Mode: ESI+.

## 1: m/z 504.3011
73.029 = 1000 = C3H5O2+; 84.081 = 32; 87.044 = 72 = C4H7O2+; 89.060 = 859 = C4H9O2+; 103.075 = 43 = C5H11O2+; 110.144 = 32; 117.055 = 33; 133.086 = 528 = C6H13O3+; 177.112 = 135 = C8H17O4+; 184.170 = 32; 284.186 = 30; 405.222 = 59; 452.837 = 45; 468.879 = 33
Annotation: Likely formula C21H42O12 ([M+NH4]+, ion C21H46NO12+). Class: Carboxylic acids and derivatives. Confidence 0.93. Eluted at 3.1 min.

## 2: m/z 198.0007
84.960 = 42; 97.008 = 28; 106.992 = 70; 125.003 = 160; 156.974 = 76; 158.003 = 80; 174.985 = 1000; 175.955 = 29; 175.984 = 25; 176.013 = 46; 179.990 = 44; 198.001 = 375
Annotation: Unassigned. Eluted at 3.1 min.

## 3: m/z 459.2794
73.029 = 153 = C3H5O2+; 87.044 = 71 = C4H7O2+; 89.060 = 1000 = C4H9O2+ (*CCOCCO); 102.091 = 69; 133.086 = 438 = C6H13O3+ (*CCOCCOCCO); 166.970 = 42; 173.103 = 37; 177.112 = 86 = C8H17O4+ (*CCOCCOCCOCCO); 201.903 = 40
Annotation: C20H42O11, seen as [M+H]+; assigned to decaethylene glycol, OCCOCCOCCOCCOCCOCCOCCOCCOCCOCCO. Class: Organooxygen compounds. Confidence 0.91. Eluted at 3.2 min.
Possible structures for C20H42O11 [M+H]+ (probability): 0.91 decaethylene glycol, OCCOCCOCCOCCOCCOCCOCCOCCOCCOCCO; 0.09 something else

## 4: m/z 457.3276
58.066 = 86 = C3H8N+; 69.034 = 61 = C4H5O+; 72.081 = 71 = C4H10N+; 74.060 = 54 = C3H8NO+; 81.070 = 91 = C6H9+; 84.081 = 57 = C5H10N+; 87.044 = 274 = C4H7O2+; 89.060 = 252; 100.076 = 205 = C5H10NO+; 102.092 = 86 = C5H12NO+; 123.117 = 214 = C9H15+; 138.128 = 172 = C9H16N+; 140.144 = 95 = C9H18N+; 142.122 = 80 = C8H16NO+; 145.050 = 69 = C6H9O4+; 156.139 = 92 = C9H18NO+; 184.170 = 308 = C11H22NO+; 202.107 = 351 = C9H16NO4+; 281.186 = 76 = C15H25N2O3+; 298.936 = 187; 302.196 = 60 = C15H28NO5+; 320.364 = 44; 357.238 = 92 = C18H33N2O5+; 425.219 = 50; 425.723 = 85; 457.328 = 1000 = C24H45N2O6+ (precursor)
Annotation: Likely formula C24H44N2O6 ([M+H]+, ion C24H45N2O6+). Confidence 0.93. Eluted at 3.4 min.

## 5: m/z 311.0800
92.049 = 203 = C6H6N+; 108.044 = 330 = C6H6NO+; 110.060 = 21 = C6H8NO+; 127.050 = 27 = C5H7N2O2+; 154.061 = 33 = C6H8N3O2+; 155.069 = 48; 156.011 = 629 = C6H6NO2S+; 156.077 = 765 = C6H10N3O2+; 157.015 = 20; 157.081 = 20; 173.058 = 33; 218.023 = 123 = C6H8N3O4S+; 230.080 = 27; 245.103 = 187 = C12H13N4O2+; 311.080 = 1000 = C12H15N4O4S+ (precursor)
Annotation: Level 2: Sulfadimethoxine | C12H14N4O4S | [M+H]+ | COc1cc(NS(=O)(=O)c2ccc(N)cc2)nc(OC)n1 The isomer Sulfadoxine (COc1ncnc(NS(=O)(=O)c2ccc(N)cc2)c1OC) fits about as well. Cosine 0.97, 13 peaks. Eluted at 3.6 min.

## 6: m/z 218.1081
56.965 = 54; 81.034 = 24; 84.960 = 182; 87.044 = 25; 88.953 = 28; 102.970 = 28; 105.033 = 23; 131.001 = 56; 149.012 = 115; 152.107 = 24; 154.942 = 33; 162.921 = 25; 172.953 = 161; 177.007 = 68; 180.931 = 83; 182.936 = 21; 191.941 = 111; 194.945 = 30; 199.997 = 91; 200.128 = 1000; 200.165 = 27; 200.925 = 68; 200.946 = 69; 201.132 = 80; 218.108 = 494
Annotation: No annotation. Eluted at 3.8 min.

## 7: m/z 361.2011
93.070 = 86 = C7H9+; 109.101 = 75 = C8H13+; 119.086 = 80 = C9H11+; 121.065 = 282 = C8H9O+; 135.080 = 186 = C9H11O+; 147.080 = 1000 = C10H11O+; 159.081 = 86 = C11H11O+; 161.097 = 109 = C11H13O+; 171.080 = 479 = C12H11O+; 173.096 = 432 = C12H13O+; 197.097 = 112 = C14H13O+; 199.112 = 79 = C14H15O+; 211.112 = 93 = C15H15O+; 223.111 = 215; 237.128 = 133; 239.144 = 126 = C17H19O+; 249.127 = 99 = C18H17O+; 263.143 = 104 = C19H19O+; 265.159 = 196 = C19H21O+; 266.166 = 136 = C19H22O+•; 279.174 = 170 = C20H23O+; 289.158 = 251 = C21H21O+; 307.167 = 227; 314.880 = 195; 320.900 = 386; 325.178 = 137 = C21H25O3+; 338.910 = 487; 343.190 = 338 = C21H27O4+
Annotation: Likely formula C21H28O5 ([M+H]+, ion C21H29O5+). Class: Steroids and steroid derivatives. Confidence 1.00. Eluted at 3.8 min.
Possible structures for C21H28O5 [M+H]+ (probability): 0.23 prednisolone, CC12C=CC(=O)C=C1CCC1C2C(O)CC2(C)C1CCC2(O)C(=O)CO; 0.04 CC12C=CC(=O)C=C1C(O)CC1C2CCC2(C)C1CCC2(O)C(=O)CO; 0.03 CC12C=CC(=O)C=C1CCC1C2CCC2(C)C(O)(C(=O)CO)CCC12O; 0.70 something else

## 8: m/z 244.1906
57.070 = 291 = C4H9+; 69.070 = 65 = C5H9+; 70.065 = 148 = C4H8N+; 81.070 = 64 = C6H9+; 83.086 = 56 = C6H11+; 84.960 = 155; 85.065 = 50 = C5H9O+; 86.096 = 454 = C5H12N+; 95.086 = 57 = C7H11+; 100.076 = 62 = C5H10NO+; 120.081 = 158 = C8H10N+; 121.101 = 47 = C9H13+; 149.059 = 52; 163.148 = 147 = C12H19+; 180.174 = 273 = C12H22N+; 181.058 = 172; 190.064 = 255; 198.149 = 64 = C11H20NO2+; 204.952 = 60; 209.942 = 99; 218.949 = 223; 221.925 = 151; 223.929 = 395; 225.997 = 112; 226.107 = 51; 226.180 = 1000 = C13H24NO2+; 230.931 = 155; 232.935 = 476
Annotation: Likely formula C13H25NO3 ([M+H]+, ion C13H26NO3+). Confidence 0.93. Eluted at 4.4 min.

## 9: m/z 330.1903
55.055 = 30; 56.050 = 155 = C3H6N+; 57.070 = 38; 58.066 = 32; 67.054 = 36; 69.070 = 85 = C5H9+; 70.065 = 30; 81.070 = 508 = C6H9+; 82.065 = 68 = C5H8N+; 84.960 = 31; 90.977 = 157; 95.085 = 39; 96.081 = 20; 98.984 = 71; 115.039 = 221 = C5H7O3+; 116.071 = 82 = C5H10NO2+; 121.102 = 25; 123.117 = 1000 = C9H15+; 124.120 = 38; 133.049 = 61 = C5H9O4+; 138.128 = 215 = C9H16N+; 156.138 = 25; 220.935 = 68; 232.928 = 20
Annotation: Likely formula C16H27NO6 ([M+H]+, ion C16H28NO6+). Class: Fatty Acyls. Confidence 0.97. Eluted at 5.2 min.

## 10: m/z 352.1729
57.070 = 20; 58.066 = 153 = C3H8N+; 69.070 = 32 = C5H9+; 73.029 = 29 = C3H5O2+; 79.054 = 24 = C6H7+; 81.070 = 247 = C6H9+; 88.860 = 25; 89.060 = 56 = C4H9O2+; 90.977 = 176; 96.081 = 34 = C6H10N+; 102.091 = 38 = C5H12NO+; 104.142 = 28; 107.086 = 116 = C8H11+; 109.101 = 42 = C8H13+; 110.096 = 34 = C7H12N+; 123.117 = 30 = C9H15+; 138.128 = 525 = C9H16N+; 146.956 = 26; 155.031 = 484 = C5H8NaO4+; 177.840 = 30; 202.109 = 45; 220.131 = 109 = C11H19NNaO2+; 285.255 = 27; 288.928 = 130; 292.151 = 57 = C14H23NNaO4+; 302.893 = 27; 306.908 = 32; 352.173 = 1000 = C16H27NNaO6+ (precursor)
Annotation: Likely formula C16H27NO6 ([M+Na]+, ion C16H27NNaO6+). Confidence 0.96. Eluted at 5.2 min.

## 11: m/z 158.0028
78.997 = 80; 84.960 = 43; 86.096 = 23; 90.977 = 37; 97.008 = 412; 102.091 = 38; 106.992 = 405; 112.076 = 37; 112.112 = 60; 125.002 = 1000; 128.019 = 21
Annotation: No annotation. Eluted at 5.2 min.

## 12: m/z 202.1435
57.070 = 21; 84.081 = 23; 84.960 = 143; 86.097 = 58 = C5H12N+; 95.049 = 49 = C6H7O+; 102.091 = 51 = C5H12NO+; 110.096 = 22; 128.107 = 39; 143.997 = 37; 156.138 = 83 = C9H18NO+; 156.175 = 175; 160.076 = 21; 162.007 = 91; 167.967 = 56; 176.971 = 36; 184.133 = 1000 = C10H18NO2+; 202.144 = 126 = C10H20NO3+ (precursor)
Annotation: The ion is C10H20NO3+. Confidence 0.99. Eluted at 5.2 min.

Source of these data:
Instrument: Q Exactive
Study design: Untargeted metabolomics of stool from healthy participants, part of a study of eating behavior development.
Method: C18 RP-UHPLC, Q Exactive, positive mode
Run type: blank
Project: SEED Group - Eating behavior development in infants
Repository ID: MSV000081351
